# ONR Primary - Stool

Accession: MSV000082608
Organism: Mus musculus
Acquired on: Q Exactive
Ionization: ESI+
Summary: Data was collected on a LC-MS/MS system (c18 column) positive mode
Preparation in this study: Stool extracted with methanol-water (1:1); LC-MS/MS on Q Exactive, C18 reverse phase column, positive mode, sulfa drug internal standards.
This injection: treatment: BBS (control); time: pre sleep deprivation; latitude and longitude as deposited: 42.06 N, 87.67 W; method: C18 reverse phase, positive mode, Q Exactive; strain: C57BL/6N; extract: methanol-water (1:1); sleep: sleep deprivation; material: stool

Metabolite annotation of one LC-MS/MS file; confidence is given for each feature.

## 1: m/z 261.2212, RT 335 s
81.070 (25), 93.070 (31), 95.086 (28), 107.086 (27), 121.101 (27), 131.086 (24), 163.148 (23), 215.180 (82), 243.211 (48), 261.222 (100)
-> Composition C18H29O+; not identified further. Likely class: Fatty Acyls. Estimated probability 1.00.
Fragment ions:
81.070 C6H9+
93.070 C7H9+
95.086 C7H11+
107.086 C8H11+
121.101 C9H13+
131.086 C10H11+
163.148 C12H19+
215.180 C16H23+
243.211 C18H27+
261.222 C18H29O+ (precursor)

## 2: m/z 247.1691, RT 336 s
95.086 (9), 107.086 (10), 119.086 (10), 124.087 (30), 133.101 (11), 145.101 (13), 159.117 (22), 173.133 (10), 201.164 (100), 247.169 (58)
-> Composition C16H23O2+; not identified further. Estimated probability 1.00.
Ranked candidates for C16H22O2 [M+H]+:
C=C1CCCC2(C)CC3OC(=O)C4(CC4)C3CC12 0.19
CC1=C2C3OC(=O)C(C)(C)C3CCC2(C)C=CC1 0.03
none of these 0.78
Fragment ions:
95.086 C7H11+
107.086 C8H11+
119.086 C9H11+
133.101 C10H13+
145.101 C11H13+
159.117 C12H15+
173.133 C13H17+
201.164 C15H21+
247.169 C16H23O2+ (precursor)

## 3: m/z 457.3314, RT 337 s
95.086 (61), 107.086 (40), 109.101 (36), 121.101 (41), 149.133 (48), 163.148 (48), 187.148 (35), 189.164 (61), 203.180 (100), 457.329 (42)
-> Composition C29H45O4+; not identified further. Estimated probability 1.00.
Fragment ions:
95.086 C7H11+
107.086 C8H11+
109.101 C8H13+
121.101 C9H13+
149.133 C11H17+
163.148 C12H19+
187.148 C14H19+
189.164 C14H21+
203.180 C15H23+
457.329 C29H45O4+ (precursor)

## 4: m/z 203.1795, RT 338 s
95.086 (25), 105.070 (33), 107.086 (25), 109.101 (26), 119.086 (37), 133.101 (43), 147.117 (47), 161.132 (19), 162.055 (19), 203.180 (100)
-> Composition C15H23+; not identified further. Estimated probability 1.00.
Fragment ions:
95.086 C7H11+
105.070 C8H9+
107.086 C8H11+
109.101 C8H13+
119.086 C9H11+
133.101 C10H13+
147.117 C11H15+
161.132 C12H17+
203.180 C15H23+ (precursor)

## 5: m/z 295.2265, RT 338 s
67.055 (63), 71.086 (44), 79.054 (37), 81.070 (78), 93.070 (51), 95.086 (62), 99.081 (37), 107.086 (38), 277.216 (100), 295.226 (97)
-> Composition C18H31O3+; not identified further. Estimated probability 1.00.
Fragment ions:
67.055 C5H7+
71.086 C5H11+
79.054 C6H7+
81.070 C6H9+
93.070 C7H9+
95.086 C7H11+
99.081 C6H11O+
107.086 C8H11+
277.216 C18H29O2+
295.226 C18H31O3+ (precursor)

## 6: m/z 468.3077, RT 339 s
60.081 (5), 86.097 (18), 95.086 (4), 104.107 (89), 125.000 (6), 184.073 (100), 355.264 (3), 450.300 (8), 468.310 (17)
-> lysophosphatidylcholine; LPC 14:0; C22H46NO7P; [M+H]+.
Fragment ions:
60.081 C3H10N+
86.097 C5H12N+
104.107 C5H14NO+
125.000 C2H6O4P+
184.073 C5H15NO4P+
450.300 C22H45NO6P+
468.310 C22H47NO7P+ (precursor)

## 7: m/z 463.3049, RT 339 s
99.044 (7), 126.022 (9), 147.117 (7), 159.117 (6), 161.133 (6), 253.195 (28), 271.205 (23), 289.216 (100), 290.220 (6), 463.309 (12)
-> Composition C27H43O6+; not identified further. Likely class: Steroids and steroid derivatives. Estimated probability 0.97.
Fragment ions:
99.044 C5H7O2+
147.117 C11H15+
159.117 C12H15+
161.133 C12H17+
253.195 C19H25+
271.205 C19H27O+
289.216 C19H29O2+
463.309 C27H43O6+ (precursor)

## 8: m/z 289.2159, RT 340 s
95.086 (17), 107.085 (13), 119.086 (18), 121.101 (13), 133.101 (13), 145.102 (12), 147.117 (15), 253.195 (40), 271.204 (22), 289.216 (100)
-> Composition C19H29O2+; not identified further. Estimated probability 1.00.
Fragment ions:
95.086 C7H11+
107.085 C8H11+
119.086 C9H11+
121.101 C9H13+
133.101 C10H13+
145.102 C11H13+
147.117 C11H15+
253.195 C19H25+
289.216 C19H29O2+ (precursor)

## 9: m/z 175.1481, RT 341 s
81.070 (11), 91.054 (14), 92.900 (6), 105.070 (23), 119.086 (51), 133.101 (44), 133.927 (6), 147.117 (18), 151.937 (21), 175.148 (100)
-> Composition C13H19+; not identified further. Estimated probability 1.00.
Fragment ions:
81.070 C6H9+
91.054 C7H7+
105.070 C8H9+
119.086 C9H11+
133.101 C10H13+
147.117 C11H15+
175.148 C13H19+ (precursor)

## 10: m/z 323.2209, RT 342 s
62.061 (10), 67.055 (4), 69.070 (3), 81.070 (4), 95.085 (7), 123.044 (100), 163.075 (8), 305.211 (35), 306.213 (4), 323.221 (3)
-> Composition C19H31O4+; not identified further. Estimated probability 1.00.
Fragment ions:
67.055 C5H7+
95.085 C7H11+
123.044 C7H7O2+
163.075 C10H11O2+
305.211 C19H29O3+
323.221 C19H31O4+ (precursor)

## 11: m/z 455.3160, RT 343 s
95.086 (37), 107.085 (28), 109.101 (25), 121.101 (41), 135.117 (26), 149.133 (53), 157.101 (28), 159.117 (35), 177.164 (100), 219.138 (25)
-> Composition C29H43O4+; not identified further. Estimated probability 1.00.
Fragment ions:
95.086 C7H11+
107.085 C8H11+
109.101 C8H13+
121.101 C9H13+
135.117 C10H15+
149.133 C11H17+
157.101 C12H13+
159.117 C12H15+
177.164 C13H21+
219.138 C14H19O2+

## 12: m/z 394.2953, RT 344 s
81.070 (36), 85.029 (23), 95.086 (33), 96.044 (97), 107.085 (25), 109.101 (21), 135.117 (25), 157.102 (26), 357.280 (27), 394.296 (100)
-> Ion formula probably C23H40NO4+. Estimated probability 0.78.
Fragment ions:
81.070 C6H9+
85.029 C4H5O2+
95.086 C7H11+
96.044 C5H6NO+
107.085 C8H11+
109.101 C8H13+
135.117 C10H15+
157.102 C12H13+
394.296 C23H40NO4+ (precursor)

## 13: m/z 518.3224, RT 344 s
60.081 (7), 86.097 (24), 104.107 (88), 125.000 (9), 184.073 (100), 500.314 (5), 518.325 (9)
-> LPC 18:3, C26H48NO7P, [M+H]+; lysophosphatidylcholine by its class-specific fragments.
Fragment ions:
60.081 C3H10N+
86.097 C5H12N+
104.107 C5H14NO+
125.000 C2H6O4P+
184.073 C5H15NO4P+
500.314 C26H47NO6P+
518.325 C26H49NO7P+ (precursor)

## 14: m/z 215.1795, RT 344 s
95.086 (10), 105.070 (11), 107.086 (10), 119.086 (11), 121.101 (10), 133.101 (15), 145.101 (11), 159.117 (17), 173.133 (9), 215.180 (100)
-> Composition C16H23+; not identified further. Estimated probability 1.00.
Fragment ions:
95.086 C7H11+
105.070 C8H9+
107.086 C8H11+
119.086 C9H11+
121.101 C9H13+
133.101 C10H13+
145.101 C11H13+
159.117 C12H15+
173.133 C13H17+
215.180 C16H23+ (precursor)

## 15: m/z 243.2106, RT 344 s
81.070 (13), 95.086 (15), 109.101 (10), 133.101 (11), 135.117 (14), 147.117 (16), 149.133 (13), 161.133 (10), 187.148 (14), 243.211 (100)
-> Composition C18H27+; not identified further. Estimated probability 1.00.
Fragment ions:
81.070 C6H9+
95.086 C7H11+
109.101 C8H13+
133.101 C10H13+
135.117 C10H15+
147.117 C11H15+
149.133 C11H17+
161.133 C12H17+
187.148 C14H19+
243.211 C18H27+ (precursor)

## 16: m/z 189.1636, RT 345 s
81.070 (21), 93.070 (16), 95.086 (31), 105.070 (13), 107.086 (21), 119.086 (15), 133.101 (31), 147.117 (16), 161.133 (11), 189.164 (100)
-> Composition C14H21+; not identified further. Estimated probability 1.00.
Fragment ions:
81.070 C6H9+
93.070 C7H9+
95.086 C7H11+
105.070 C8H9+
107.086 C8H11+
119.086 C9H11+
133.101 C10H13+
147.117 C11H15+
161.133 C12H17+
189.164 C14H21+ (precursor)

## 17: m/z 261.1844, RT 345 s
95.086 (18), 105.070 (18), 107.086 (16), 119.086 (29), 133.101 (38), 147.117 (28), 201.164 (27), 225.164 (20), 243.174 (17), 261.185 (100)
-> Composition C17H25O2+; not identified further. Estimated probability 1.00.
Fragment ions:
95.086 C7H11+
105.070 C8H9+
107.086 C8H11+
119.086 C9H11+
133.101 C10H13+
147.117 C11H15+
201.164 C15H21+
225.164 C17H21+
243.174 C17H23O+
261.185 C17H25O2+ (precursor)

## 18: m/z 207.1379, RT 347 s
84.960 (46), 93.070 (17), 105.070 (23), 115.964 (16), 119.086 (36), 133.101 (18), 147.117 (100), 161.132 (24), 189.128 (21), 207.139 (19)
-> Composition C13H19O2+; not identified further. Estimated probability 1.00.
Fragment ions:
93.070 C7H9+
105.070 C8H9+
119.086 C9H11+
133.101 C10H13+
147.117 C11H15+
161.132 C12H17+
189.128 C13H17O+
207.139 C13H19O2+ (precursor)

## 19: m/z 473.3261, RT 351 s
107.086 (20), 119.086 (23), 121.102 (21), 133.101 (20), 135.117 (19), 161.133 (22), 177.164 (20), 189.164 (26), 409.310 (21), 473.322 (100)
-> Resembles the [M+H]+ spectrum of Platanic acid (CC(=O)C1CCC2(C(=O)O)CCC3(C)C(CCC4C5(C)CCC(O)C(C)(C)C5CCC43C)C12, m/z 459.3469); the precursor differs by +O -H2. That gives C29H44O5 ([M+H]+). The formula is firmer than the structure.
Fragment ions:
107.086 C8H11+
119.086 C9H11+
121.102 C9H13+
133.101 C10H13+
135.117 C10H15+
161.133 C12H17+
177.164 C13H21+
189.164 C14H21+
409.310 C28H41O2+
473.322 C29H45O5+ (precursor)

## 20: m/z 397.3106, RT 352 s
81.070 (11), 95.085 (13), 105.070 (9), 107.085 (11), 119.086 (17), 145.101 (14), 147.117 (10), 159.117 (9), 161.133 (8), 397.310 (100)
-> Composition C27H41O2+; not identified further. Likely class: Steroids and steroid derivatives. Estimated probability 1.00.
Fragment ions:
81.070 C6H9+
95.085 C7H11+
105.070 C8H9+
107.085 C8H11+
119.086 C9H11+
145.101 C11H13+
147.117 C11H15+
159.117 C12H15+
161.133 C12H17+
397.310 C27H41O2+ (precursor)

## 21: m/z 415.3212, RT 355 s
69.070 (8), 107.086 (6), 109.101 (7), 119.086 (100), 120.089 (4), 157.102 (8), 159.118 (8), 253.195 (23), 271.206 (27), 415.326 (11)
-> Composition C27H43O3+; not identified further. Likely class: Prenol lipids. Estimated probability 1.00.
Fragment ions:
69.070 C5H9+
107.086 C8H11+
109.101 C8H13+
119.086 C9H11+
157.102 C12H13+
159.118 C12H15+
253.195 C19H25+
271.206 C19H27O+

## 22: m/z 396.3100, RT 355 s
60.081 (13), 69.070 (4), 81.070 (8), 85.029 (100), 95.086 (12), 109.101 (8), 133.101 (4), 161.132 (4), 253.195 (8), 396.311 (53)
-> Composition C23H42NO4+; not identified further. Likely class: Fatty Acyls. Estimated probability 1.00.
Fragment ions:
60.081 C3H10N+
81.070 C6H9+
85.029 C4H5O2+
95.086 C7H11+
109.101 C8H13+
133.101 C10H13+
396.311 C23H42NO4+ (precursor)

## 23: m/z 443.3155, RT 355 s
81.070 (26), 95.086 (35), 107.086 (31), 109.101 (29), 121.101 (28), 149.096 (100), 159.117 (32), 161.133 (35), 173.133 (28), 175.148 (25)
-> Composition C28H43O4+; not identified further. Estimated probability 1.00.
Fragment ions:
81.070 C6H9+
95.086 C7H11+
107.086 C8H11+
109.101 C8H13+
121.101 C9H13+
149.096 C10H13O+
159.117 C12H15+
161.133 C12H17+
173.133 C13H17+
175.148 C13H19+

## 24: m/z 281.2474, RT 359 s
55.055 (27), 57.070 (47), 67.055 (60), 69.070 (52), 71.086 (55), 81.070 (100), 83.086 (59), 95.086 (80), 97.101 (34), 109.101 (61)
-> Composition C18H33O2+; not identified further. Estimated probability 1.00.
Fragment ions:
55.055 C4H7+
57.070 C4H9+
67.055 C5H7+
69.070 C5H9+
71.086 C5H11+
81.070 C6H9+
83.086 C6H11+
95.086 C7H11+
97.101 C7H13+
109.101 C8H13+

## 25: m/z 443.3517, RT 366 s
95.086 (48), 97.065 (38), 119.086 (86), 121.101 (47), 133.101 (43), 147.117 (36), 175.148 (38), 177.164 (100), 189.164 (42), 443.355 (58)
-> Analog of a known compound (C=C(C)C1CCC2(C(=O)O)CCC3(C)C(CCC4C5(C)CCC(=O)C(C)(C)C5C(O)CC43C)C12); mass difference -27.9949, -CO. Likely C29H46O3, observed as [M+H]+. The link is tentative.
Fragment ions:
95.086 C7H11+
119.086 C9H11+
121.101 C9H13+
133.101 C10H13+
147.117 C11H15+
175.148 C13H19+
177.164 C13H21+
189.164 C14H21+
443.355 C29H47O3+ (precursor)

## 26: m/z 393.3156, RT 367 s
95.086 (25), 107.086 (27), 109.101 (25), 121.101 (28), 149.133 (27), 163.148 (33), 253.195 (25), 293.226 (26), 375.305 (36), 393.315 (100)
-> Composition C28H41O+; not identified further. Estimated probability 0.90.
Fragment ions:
95.086 C7H11+
107.086 C8H11+
109.101 C8H13+
121.101 C9H13+
149.133 C11H17+
163.148 C12H19+
253.195 C19H25+
293.226 C22H29+
375.305 C28H39+
393.315 C28H41O+ (precursor)

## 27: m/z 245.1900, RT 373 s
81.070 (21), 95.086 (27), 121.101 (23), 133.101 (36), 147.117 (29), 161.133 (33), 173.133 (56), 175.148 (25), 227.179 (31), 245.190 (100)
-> Composition C17H25O+; not identified further. Estimated probability 0.99.
Fragment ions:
81.070 C6H9+
95.086 C7H11+
121.101 C9H13+
133.101 C10H13+
147.117 C11H15+
161.133 C12H17+
173.133 C13H17+
175.148 C13H19+
227.179 C17H23+
245.190 C17H25O+ (precursor)

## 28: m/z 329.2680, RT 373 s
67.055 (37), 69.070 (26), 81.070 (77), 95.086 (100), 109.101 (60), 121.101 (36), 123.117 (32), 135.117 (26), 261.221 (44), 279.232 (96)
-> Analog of 8-hydroxy-8-(3-octyloxiran-2-yl)octanoic acid (CCCCCCCCC1OC1C(O)CCCCCCC(=O)O); mass difference +14.0157, +CH2. Formula C19H36O4, [M+H]+. The scaffold is a hypothesis.
Fragment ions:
81.070 C6H9+
95.086 C7H11+
109.101 C8H13+
121.101 C9H13+
123.117 C9H15+
135.117 C10H15+
261.221 C18H29O+
279.232 C18H31O2+

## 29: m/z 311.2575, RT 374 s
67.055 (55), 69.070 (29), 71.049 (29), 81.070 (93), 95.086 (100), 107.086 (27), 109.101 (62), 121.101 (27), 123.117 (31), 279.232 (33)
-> Composition C19H35O3+; not identified further. Likely class: Fatty Acyls. Estimated probability 1.00.
Fragment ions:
67.055 C5H7+
69.070 C5H9+
71.049 C4H7O+
81.070 C6H9+
95.086 C7H11+
107.086 C8H11+
109.101 C8H13+
121.101 C9H13+
123.117 C9H15+
279.232 C18H31O2+

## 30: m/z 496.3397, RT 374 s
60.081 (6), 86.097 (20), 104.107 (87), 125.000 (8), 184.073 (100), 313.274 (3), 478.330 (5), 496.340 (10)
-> [M+H]+ of LPC 16:0, C24H50NO7P (rule-based lipid annotation).
Fragment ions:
60.081 C3H10N+
86.097 C5H12N+
104.107 C5H14NO+
125.000 C2H6O4P+
184.073 C5H15NO4P+
478.330 C24H49NO6P+
496.340 C24H51NO7P+ (precursor)

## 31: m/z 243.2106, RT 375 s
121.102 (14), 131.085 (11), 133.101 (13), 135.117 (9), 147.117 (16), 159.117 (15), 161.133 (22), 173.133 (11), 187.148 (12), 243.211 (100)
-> Composition C18H27+; not identified further. Estimated probability 1.00.
Fragment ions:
121.102 C9H13+
131.085 C10H11+
133.101 C10H13+
135.117 C10H15+
147.117 C11H15+
159.117 C12H15+
161.133 C12H17+
173.133 C13H17+
187.148 C14H19+
243.211 C18H27+ (precursor)

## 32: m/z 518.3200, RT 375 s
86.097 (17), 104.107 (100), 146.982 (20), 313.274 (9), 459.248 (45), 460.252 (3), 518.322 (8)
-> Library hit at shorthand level: LPC 16:0 | C24H50NO7P | [M+Na]+.
Fragment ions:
86.097 C5H12N+
104.107 C5H14NO+
146.982 C2H5NaO4P+
313.274 C19H37O3+
459.248 C21H41NaO7P+
518.322 C24H50NNaO7P+ (precursor)

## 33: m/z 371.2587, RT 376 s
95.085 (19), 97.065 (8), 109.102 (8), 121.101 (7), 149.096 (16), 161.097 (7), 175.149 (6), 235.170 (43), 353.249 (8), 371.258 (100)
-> Composition C24H35O3+; not identified further. Estimated probability 1.00.
Fragment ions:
95.085 C7H11+
97.065 C6H9O+
109.102 C8H13+
121.101 C9H13+
149.096 C10H13O+
161.097 C11H13O+
175.149 C13H19+
235.170 C15H23O2+
353.249 C24H33O2+
371.258 C24H35O3+ (precursor)

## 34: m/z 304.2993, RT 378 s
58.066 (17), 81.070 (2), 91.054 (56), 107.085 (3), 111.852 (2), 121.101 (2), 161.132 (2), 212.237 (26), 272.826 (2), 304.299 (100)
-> Benzododecinium, CCCCCCCCCCCC[N+](C)(C)Cc1ccccc1 or a close isomer (C21H38N, [M]+). Likely class: Benzene and substituted derivatives. Estimated probability 0.96.
Ranked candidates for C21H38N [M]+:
Benzododecinium, CCCCCCCCCCCC[N+](C)(C)Cc1ccccc1 0.96
none of these 0.04
Fragment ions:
58.066 C3H8N+
91.054 C7H7+
107.085 C8H11+
212.237 C14H30N+
304.299 C21H38N+ (precursor)

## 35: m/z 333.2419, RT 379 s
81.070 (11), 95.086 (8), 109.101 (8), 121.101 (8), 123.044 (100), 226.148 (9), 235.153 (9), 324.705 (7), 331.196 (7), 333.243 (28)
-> Composition C21H33O3+; not identified further. Estimated probability 0.99.
Fragment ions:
81.070 C6H9+
95.086 C7H11+
109.101 C8H13+
121.101 C9H13+
123.044 C7H7O2+
333.243 C21H33O3+ (precursor)

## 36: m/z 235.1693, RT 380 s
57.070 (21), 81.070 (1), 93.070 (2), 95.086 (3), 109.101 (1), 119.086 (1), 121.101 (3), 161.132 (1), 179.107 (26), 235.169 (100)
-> Composition C15H23O2+; not identified further. Estimated probability 1.00.
Fragment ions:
57.070 C4H9+
81.070 C6H9+
93.070 C7H9+
95.086 C7H11+
119.086 C9H11+
121.101 C9H13+
161.132 C12H17+
179.107 C11H15O2+
235.169 C15H23O2+ (precursor)

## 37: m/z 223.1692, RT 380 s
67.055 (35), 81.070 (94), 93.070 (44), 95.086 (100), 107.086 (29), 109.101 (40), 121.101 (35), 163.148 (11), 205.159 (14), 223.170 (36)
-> Composition C14H23O2+; not identified further. Estimated probability 1.00.
Fragment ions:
67.055 C5H7+
81.070 C6H9+
93.070 C7H9+
95.086 C7H11+
107.086 C8H11+
109.101 C8H13+
121.101 C9H13+
163.148 C12H19+
205.159 C14H21O+
223.170 C14H23O2+ (precursor)

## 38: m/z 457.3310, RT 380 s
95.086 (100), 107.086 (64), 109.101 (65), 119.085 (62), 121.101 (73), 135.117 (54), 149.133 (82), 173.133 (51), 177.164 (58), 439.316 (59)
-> Level 3: related to the [M+H]+ ion of Betulonic acid, C=C(C)C1CCC2(C(=O)O)CCC3(C)C(CCC4C5(C)CCC(=O)C(C)(C)C5CCC43C)C12, with +O -CH2 (+1.9793 Da). Likely C29H44O4, observed as [M+H]+. The formula is firmer than the structure.
Fragment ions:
95.086 C7H11+
107.086 C8H11+
109.101 C8H13+
119.085 C9H11+
121.101 C9H13+
135.117 C10H15+
149.133 C11H17+
173.133 C13H17+
177.164 C13H21+
